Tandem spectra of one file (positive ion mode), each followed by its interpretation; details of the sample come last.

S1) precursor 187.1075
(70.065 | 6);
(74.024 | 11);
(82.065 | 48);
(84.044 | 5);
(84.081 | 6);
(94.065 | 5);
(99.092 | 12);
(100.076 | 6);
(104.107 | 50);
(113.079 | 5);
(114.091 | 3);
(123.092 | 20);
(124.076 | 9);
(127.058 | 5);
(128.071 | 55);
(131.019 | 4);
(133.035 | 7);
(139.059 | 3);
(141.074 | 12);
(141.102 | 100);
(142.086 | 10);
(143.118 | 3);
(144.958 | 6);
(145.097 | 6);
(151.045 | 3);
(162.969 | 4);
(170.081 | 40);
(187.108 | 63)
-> Fragment formulas: 170.081 C8H12NO3+, 141.102 C7H13N2O+, 128.071 C6H10NO2+, 123.092 C7H11N2+, 104.107 C5H14NO+, 82.065 C5H8N+. Ion formula C8H15N2O3+; adduct and structure open. Likely class: Carboxylic acids and derivatives. Observed at 71 s.

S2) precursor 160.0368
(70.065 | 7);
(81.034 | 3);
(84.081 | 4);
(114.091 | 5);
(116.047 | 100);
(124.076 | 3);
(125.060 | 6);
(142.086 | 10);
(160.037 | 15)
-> Likely formula C7H7NO2 ([M+Na]+, ion C7H7NNaO2+). Observed at 71 s.
Chance of each structure for C7H7NO2 [M+Na]+: 0.12 2-Pyridylacetic acid, O=C(O)Cc1ccccn1; 0.06 6-methylpyridine-2-carboxylic acid, Cc1cccc(C(=O)O)n1; 0.82 none of these

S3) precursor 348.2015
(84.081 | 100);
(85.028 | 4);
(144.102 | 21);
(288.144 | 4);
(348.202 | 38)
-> Precursor ion composition C16H30NO7+; no structure assigned. Observed at 75 s.

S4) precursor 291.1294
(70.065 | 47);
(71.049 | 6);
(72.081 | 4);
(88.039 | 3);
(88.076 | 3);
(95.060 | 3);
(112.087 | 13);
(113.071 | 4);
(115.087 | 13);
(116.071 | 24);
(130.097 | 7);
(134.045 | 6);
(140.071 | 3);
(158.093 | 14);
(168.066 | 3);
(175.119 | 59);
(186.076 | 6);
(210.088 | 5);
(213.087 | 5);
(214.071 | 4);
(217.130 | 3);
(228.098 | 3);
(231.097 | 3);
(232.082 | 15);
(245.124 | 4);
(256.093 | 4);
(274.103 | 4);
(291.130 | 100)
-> Fragment formulas: 175.119 C6H15N4O2+, 116.071 C5H10NO2+, 70.065 C4H8N+. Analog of 5-carbamimidamido-2-(3-carboxypropanoylamino)pentanoic acid (N=C(N)NCCCC(NC(=O)CCC(=O)O)C(=O)O); mass difference +15.9949, +O. Ion C10H19N4O6+, neutral C10H18N4O6. The scaffold is a hypothesis. Observed at 85 s.

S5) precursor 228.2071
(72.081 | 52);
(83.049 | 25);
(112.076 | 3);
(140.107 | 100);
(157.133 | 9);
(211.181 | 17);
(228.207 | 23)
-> Main product ions: 140.107 C8H14NO+, 83.049 C5H7O+, 72.081 C4H10N+. Likely formula C12H25N3O ([M+H]+, ion C12H26N3O+). Observed at 99 s.
Chance of each structure for C12H25N3O [M+H]+: 0.09 CC=C(C)C(=O)NCCCNCCCCN (in silico); 0.03 NCCCCNCCCNC(=O)C1CCC1 (in silico); 0.88 none of these

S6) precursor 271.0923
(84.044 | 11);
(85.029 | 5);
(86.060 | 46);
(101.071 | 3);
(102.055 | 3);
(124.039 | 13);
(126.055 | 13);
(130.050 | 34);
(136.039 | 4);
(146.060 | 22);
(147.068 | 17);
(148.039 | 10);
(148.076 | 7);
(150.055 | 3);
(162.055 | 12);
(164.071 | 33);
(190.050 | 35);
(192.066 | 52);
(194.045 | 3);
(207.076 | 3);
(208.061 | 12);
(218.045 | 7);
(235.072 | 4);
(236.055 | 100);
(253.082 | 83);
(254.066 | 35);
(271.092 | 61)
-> Fragment formulas: 253.082 C11H13N2O5+, 236.055 C11H10NO5+, 192.066 C10H10NO3+, 86.060 C4H8NO+. Likely formula C11H14N2O6 ([M+H]+, ion C11H15N2O6+). Likely class: Carboxylic acids and derivatives. Observed at 103 s.

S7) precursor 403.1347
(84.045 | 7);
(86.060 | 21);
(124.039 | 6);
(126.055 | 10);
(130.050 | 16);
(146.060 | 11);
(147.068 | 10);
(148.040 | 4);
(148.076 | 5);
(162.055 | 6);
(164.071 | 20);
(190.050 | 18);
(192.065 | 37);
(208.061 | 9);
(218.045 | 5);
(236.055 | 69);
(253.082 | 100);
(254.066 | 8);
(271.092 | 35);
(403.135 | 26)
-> Fragments: 271.092 C11H15N2O6+, 253.082 C11H13N2O5+, 236.055 C11H10NO5+, 192.065 C10H10NO3+. Likely formula C16H22N2O10 ([M+H]+, ion C16H23N2O10+). Likely class: Carboxylic acids and derivatives. Observed at 124 s.
Chance of each structure for C16H22N2O10 [M+H]+: 0.21 NC(=O)CCC(NC(=O)c1ccc(COC2OCC(O)C(O)C2O)o1)C(=O)O (in silico); 0.79 none of these

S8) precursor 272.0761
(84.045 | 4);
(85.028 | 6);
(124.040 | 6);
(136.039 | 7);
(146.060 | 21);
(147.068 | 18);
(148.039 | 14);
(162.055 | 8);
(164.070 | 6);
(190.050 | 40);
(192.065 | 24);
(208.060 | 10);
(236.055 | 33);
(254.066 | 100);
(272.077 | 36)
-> Fragments: 254.066 C11H12NO6+, 190.050 C10H8NO3+. Likely formula C11H13NO7 ([M+H]+, ion C11H14NO7+). Likely class: Carboxylic acids and derivatives. Observed at 125 s.

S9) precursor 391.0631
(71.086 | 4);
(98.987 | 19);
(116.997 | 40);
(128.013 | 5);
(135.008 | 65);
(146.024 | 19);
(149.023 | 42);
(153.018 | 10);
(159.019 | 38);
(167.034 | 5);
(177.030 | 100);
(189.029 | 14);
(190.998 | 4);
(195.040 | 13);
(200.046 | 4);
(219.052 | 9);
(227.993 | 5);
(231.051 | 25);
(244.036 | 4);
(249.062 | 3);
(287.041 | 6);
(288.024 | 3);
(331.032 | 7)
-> Unknown. Observed at 130 s.

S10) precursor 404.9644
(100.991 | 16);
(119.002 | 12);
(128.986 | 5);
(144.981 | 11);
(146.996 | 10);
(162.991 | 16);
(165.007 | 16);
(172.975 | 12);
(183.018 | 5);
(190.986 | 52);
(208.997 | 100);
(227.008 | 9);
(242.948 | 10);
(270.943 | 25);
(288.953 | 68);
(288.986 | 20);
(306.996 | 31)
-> Unknown. Observed at 148 s.

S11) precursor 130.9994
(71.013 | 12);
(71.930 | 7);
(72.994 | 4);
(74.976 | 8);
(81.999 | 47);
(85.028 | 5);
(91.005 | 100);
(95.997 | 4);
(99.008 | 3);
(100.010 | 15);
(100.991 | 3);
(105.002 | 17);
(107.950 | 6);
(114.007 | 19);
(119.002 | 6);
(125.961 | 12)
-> Unassigned. Observed at 149 s.

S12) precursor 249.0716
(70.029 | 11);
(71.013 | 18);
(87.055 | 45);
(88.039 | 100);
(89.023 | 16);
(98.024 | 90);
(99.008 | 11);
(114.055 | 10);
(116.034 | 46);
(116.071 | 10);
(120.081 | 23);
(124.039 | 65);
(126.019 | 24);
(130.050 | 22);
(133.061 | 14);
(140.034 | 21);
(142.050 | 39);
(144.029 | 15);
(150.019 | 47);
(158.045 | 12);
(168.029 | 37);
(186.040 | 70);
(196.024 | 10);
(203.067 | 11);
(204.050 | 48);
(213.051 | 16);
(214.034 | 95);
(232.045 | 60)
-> Assigned ions: 214.034 C8H8NO6+, 98.024 C4H4NO2+, 88.039 C3H6NO2+. Likely formula C8H12N2O7 ([M+H]+, ion C8H13N2O7+). Likely class: Carboxylic acids and derivatives. Observed at 174 s.
Chance of each structure for C8H12N2O7 [M+H]+: 0.20 NC(=O)CC(NC(=O)C(O)CC(=O)O)C(=O)O (in silico); 0.06 Aspartyl-Aspartate, NC(CC(=O)O)C(=O)NC(CC(=O)O)C(=O)O; 0.74 none of these

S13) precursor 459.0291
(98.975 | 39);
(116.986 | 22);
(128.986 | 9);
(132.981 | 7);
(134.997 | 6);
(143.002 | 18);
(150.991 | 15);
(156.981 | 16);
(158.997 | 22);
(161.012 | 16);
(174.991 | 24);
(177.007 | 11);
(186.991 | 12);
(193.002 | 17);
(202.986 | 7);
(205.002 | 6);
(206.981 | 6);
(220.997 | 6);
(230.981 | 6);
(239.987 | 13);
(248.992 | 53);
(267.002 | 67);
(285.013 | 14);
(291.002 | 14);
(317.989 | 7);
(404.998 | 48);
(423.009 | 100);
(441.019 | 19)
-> Fragments: 423.009 C10H17O14P2+, 267.002 C4H13O9P2+. Ion C10H21O16P2+; neutral C10H20O16P2, RDBE 2; structure open. Observed at 182 s.

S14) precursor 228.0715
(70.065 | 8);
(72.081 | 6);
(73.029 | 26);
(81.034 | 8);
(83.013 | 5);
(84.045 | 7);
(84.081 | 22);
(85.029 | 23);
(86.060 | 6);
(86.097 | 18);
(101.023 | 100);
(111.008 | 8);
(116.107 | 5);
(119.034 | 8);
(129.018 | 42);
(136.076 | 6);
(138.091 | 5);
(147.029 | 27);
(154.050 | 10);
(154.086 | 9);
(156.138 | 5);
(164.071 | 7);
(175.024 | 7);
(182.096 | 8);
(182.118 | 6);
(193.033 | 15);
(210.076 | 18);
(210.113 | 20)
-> Fragments: 147.029 C5H7O5+, 129.018 C5H5O4+, 101.023 C4H5O3+, 73.029 C3H5O2+. Ion formula C6H14NO8+; adduct and structure open. Observed at 184 s.

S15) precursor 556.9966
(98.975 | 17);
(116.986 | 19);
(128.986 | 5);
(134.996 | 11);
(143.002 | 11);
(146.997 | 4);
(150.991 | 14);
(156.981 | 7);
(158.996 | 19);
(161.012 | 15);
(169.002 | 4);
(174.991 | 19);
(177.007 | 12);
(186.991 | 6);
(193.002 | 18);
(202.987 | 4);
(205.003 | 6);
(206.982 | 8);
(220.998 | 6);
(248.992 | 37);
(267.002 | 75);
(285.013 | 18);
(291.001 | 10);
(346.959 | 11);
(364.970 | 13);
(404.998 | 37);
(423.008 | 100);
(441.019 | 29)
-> No annotation. Observed at 184 s.

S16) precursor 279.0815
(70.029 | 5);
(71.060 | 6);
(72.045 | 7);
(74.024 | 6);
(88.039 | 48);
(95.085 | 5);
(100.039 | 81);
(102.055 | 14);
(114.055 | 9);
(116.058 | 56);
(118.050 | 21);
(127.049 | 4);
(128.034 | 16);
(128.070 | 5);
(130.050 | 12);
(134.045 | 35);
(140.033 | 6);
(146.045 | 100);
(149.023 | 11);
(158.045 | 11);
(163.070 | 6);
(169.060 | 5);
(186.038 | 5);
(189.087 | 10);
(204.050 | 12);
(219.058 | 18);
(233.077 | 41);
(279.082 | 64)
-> Peaks explained: 146.045 C5H8NO4+, 100.039 C4H6NO2+. Likely formula C9H14N2O8 ([M+H]+, ion C9H15N2O8+). Likely class: Carboxylic acids and derivatives. Observed at 184 s.

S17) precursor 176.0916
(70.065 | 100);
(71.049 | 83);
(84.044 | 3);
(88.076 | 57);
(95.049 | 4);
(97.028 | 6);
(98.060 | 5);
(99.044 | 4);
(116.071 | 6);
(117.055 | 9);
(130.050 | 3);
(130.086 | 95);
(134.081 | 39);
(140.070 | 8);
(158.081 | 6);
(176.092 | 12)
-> Main product ions: 130.086 C6H12NO2+, 71.049 C4H7O+, 70.065 C4H8N+. Level 3: related to the [M+H]+ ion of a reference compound, CC(=O)NC(C(=O)O)C(C)O, with +CH2 (+14.0157 Da). Formula C7H13NO4, [M+H]+. The formula is firmer than the structure. Observed at 187 s.

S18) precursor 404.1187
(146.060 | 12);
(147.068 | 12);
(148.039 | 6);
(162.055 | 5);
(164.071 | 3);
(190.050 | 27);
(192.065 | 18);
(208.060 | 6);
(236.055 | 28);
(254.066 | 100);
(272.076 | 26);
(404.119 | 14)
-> Assigned ions: 272.076 C11H14NO7+, 254.066 C11H12NO6+, 236.055 C11H10NO5+, 190.050 C10H8NO3+. Ion formula probably C16H22NO11+. Observed at 191 s.

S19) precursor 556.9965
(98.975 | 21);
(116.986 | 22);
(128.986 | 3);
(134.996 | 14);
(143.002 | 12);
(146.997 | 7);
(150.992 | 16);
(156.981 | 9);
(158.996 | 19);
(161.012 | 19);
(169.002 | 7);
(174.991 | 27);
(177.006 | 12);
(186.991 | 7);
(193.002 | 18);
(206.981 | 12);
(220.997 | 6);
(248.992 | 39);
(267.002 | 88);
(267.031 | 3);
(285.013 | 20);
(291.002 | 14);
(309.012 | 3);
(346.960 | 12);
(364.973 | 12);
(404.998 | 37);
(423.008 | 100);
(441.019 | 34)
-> No annotation. Observed at 195 s.

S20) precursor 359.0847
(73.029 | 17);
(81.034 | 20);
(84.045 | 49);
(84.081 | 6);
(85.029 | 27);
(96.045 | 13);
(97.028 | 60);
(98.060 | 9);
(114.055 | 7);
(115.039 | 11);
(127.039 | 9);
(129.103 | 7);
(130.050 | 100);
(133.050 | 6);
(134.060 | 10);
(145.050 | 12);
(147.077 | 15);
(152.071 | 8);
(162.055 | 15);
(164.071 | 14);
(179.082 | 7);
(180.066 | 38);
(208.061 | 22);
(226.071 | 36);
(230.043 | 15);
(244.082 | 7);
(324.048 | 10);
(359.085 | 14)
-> Fragment formulas: 130.050 C5H8NO3+, 97.028 C5H5O2+. Likely formula C10H19N2O10P ([M+H]+, ion C10H20N2O10P+). Likely class: Carboxylic acids and derivatives. Observed at 221 s.
Chance of each structure for C10H19N2O10P [M+H]+: 0.21 NC(=O)CCC(NCC(=O)C(O)C(O)COP(=O)(O)O)C(=O)O (in silico); 0.05 NC(=O)CCC(NC1OC(COP(=O)(O)O)C(O)C1O)C(=O)O; 0.74 none of these

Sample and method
Source: Solanum lycopersicum
Mass spectrometer: Q Exactive
Study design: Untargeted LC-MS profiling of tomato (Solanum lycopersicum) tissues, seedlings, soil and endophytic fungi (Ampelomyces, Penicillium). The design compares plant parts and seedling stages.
Sample: extract: methanol-water (1:1); time: 24h; material: Seedling; method: Scherzo column, positive ESI, Q Exactive
Dataset: Tomato Endophyte Positive Mode
Tags: Tomato, Endophyte
